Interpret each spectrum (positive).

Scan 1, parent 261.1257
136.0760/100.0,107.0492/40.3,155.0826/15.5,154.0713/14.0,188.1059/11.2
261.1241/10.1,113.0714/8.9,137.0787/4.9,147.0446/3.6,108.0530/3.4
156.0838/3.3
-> Tentative: cyclo(tyrosyl-prolyl) (C14H16N2O3, [M+H]+), O=C1C(Cc2ccc(O)cc2)N=C(O)C2CCCN12, or a close isomer. Class: Organic acids and derivatives / Carboxylic acids and derivatives. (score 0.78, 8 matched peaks). It comes off at 87 s.
Peak assignments: 261.1241 C14H17N2O3+ precursor; 188.1059 C12H14NO+ loss of C2H3NO2; 147.0446 C9H7O2+; 136.0760 C8H10NO+; 113.0714 C5H9N2O+; 107.0492 C7H7O+

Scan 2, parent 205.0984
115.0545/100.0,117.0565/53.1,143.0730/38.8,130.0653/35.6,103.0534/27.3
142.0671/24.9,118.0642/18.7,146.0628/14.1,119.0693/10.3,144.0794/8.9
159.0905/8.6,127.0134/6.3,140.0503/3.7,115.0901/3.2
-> C11H13N2O2+; most likely C11H12N2O2 as [M+H]+. No structure assigned. Estimated probability 0.96. It comes off at 83 s.
Ranked candidates for C11H12N2O2 [M+H]+: Tryptophan, NC(Cc1c[nH]c2ccccc12)C(=O)O (30%); not listed (70%)
Peak assignments: 159.0905 C10H11N2+ loss of CH2O2; 143.0730 C10H9N+•; 130.0653 C9H8N+ loss of C2H5NO2; 118.0642 C8H8N+ loss of C3H5NO2; 117.0565 C8H7N+•; 115.0545 C9H7+ loss of C2H6N2O2; 103.0534 C8H7+

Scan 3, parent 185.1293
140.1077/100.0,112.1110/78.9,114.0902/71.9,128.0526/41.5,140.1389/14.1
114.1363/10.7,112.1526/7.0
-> Composition C9H17N2O2+; not identified further. Class: Carboxylic acids and derivatives. Estimated probability 0.99. It comes off at 100 s.
Ranked candidates for C9H16N2O2 [M+H]+: 3-methyl-6-(2-methylpropyl)piperazine-2,5-dione, CC(C)CC1NC(=O)C(C)NC1=O (10%); 3-[(2S)-Butan-2-yl]-6-methylpiperazine-2,5-dione, CCC(C)C1NC(=O)C(C)NC1=O (8%); not listed (82%)
Peak assignments: 140.1077 C8H14NO+ loss of CH3NO; 114.0902 C6H12NO+ loss of C3H5NO; 112.1110 C7H14N+ loss of C2H3NO2

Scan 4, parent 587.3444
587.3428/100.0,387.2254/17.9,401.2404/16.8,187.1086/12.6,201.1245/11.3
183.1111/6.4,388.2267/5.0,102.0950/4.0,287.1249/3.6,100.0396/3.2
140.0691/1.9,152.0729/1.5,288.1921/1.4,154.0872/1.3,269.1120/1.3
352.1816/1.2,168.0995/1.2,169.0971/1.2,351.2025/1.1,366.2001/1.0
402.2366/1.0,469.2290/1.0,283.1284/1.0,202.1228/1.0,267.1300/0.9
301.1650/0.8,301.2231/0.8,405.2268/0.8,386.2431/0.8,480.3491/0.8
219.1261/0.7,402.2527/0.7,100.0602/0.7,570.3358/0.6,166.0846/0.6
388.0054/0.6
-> [M+H]+ of C26H46N6O9. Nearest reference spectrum desmethylenylnocardamine, O=C1CCC(=O)N(O)CCCCCNC(=O)CCC(=O)N(O)CCCCNC(=O)CCC(=O)N(O)CCCCCN1; the fit is partial, so an isomer is as likely. (Phenylpropanoids and polyketides > Macrolactams). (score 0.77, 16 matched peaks). It comes off at 111 s.
Peak assignments: 587.3428 C26H47N6O9+ precursor; 387.2254 C17H31N4O6+; 201.1245 C9H17N2O3+; 187.1086 C8H15N2O3+; 169.0971 C8H13N2O2+; 100.0396 C4H6NO2+

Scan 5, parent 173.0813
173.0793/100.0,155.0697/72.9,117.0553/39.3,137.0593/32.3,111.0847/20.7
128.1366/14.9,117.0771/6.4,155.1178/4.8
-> C8H13O4+; most likely C8H12O4 as [M+H]+. No structure assigned. Estimated probability 0.92. It comes off at 83 s.
Ranked candidates for C8H12O4 [M+H]+: 2-(5-hydroxy-2-oxocyclohexyl)acetic acid, O=C(O)CC1CC(O)CCC1=O (9%); 2-(3,3-dimethyl-5-oxooxolan-2-yl)acetic acid, CC1(C)CC(=O)OC1CC(=O)O (5%); not listed (86%)
Peak assignments: 173.0793 C8H13O4+ precursor; 155.0697 C8H11O3+ loss of H2O; 137.0593 C8H9O2+ loss of 2 H2O; 117.0553 C5H9O3+ loss of C3H4O

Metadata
Source: Salinispora oceanensis
Mass spectrometer: 6520 Quadrupole Time-of-Flight LC/MS
Time: day 7
Extract: ethyl acetate
Setting: isolation site: Madeira Islands
Strain: CNY_673
Medium: A1 medium
Dataset: Salinispora chemotyping project
MassIVE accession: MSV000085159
